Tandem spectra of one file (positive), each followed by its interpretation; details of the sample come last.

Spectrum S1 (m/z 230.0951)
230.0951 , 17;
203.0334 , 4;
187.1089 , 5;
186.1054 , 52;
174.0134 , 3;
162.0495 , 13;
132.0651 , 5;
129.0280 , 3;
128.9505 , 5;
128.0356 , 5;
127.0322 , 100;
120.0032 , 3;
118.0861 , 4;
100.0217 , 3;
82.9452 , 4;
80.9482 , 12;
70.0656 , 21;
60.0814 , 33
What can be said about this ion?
The ion is C9H16N3O2S+. Likely class: Carboxylic acids and derivatives. RT 0.3 min.
Fragment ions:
- m/z 60.0814 C3H10N+
- m/z 70.0656 C4H8N+
- m/z 118.0861 C5H12NO2+
- m/z 127.0322 C5H7N2S+
- m/z 186.1054 C8H16N3S+
- m/z 230.0951 C9H16N3O2S+ (precursor)
Structure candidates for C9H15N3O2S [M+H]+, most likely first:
- Ergothioneine, C[N+](C)(C)C(Cc1cnc([S-])[nH]1)C(=O)O: 0.30
- none of these: 0.70

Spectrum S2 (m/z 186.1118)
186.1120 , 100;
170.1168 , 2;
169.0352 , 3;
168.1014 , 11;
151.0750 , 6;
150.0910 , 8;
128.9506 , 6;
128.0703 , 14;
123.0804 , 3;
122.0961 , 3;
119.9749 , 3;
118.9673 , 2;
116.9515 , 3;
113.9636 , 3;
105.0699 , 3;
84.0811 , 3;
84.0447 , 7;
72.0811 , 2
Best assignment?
The ion is C9H16NO3+. RT 0.3 min.
Fragment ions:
- m/z 72.0811 C4H10N+
- m/z 84.0447 C4H6NO+
- m/z 84.0811 C5H10N+
- m/z 105.0699 C8H9+
- m/z 122.0961 C8H12N+
- m/z 123.0804 C8H11O+
- m/z 128.0703 C6H10NO2+
- m/z 150.0910 C9H12NO+
- m/z 151.0750 C9H11O2+
- m/z 168.1014 C9H14NO2+
- m/z 186.1120 C9H16NO3+ (precursor)

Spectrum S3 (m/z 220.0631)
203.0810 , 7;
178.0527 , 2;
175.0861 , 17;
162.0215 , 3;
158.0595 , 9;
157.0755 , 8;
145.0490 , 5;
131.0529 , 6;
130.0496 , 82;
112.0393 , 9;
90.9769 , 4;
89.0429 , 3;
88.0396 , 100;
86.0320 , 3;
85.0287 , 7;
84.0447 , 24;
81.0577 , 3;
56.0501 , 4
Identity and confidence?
Likely formula C8H13NO4S ([M+H]+, ion C8H14NO4S+). Likely class: Carboxylic acids and derivatives. RT 0.4 min.
Fragment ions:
- m/z 56.0501 C3H6N+
- m/z 84.0447 C4H6NO+
- m/z 85.0287 C4H5O2+
- m/z 88.0396 C3H6NO2+
- m/z 112.0393 C5H6NO2+
- m/z 130.0496 C5H8NO3+
- m/z 145.0490 C6H9O4+
Structure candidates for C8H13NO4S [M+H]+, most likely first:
- N-acetyl-S-(1Z)-propenyl-cysteine-sulfoxide, CC=CS(=O)CC(NC(C)=O)C(=O)O: 0.19
- none of these: 0.81

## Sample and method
Organism or sample type: Homo sapiens
Instrument: Q Exactive
Material: blood plasma
Data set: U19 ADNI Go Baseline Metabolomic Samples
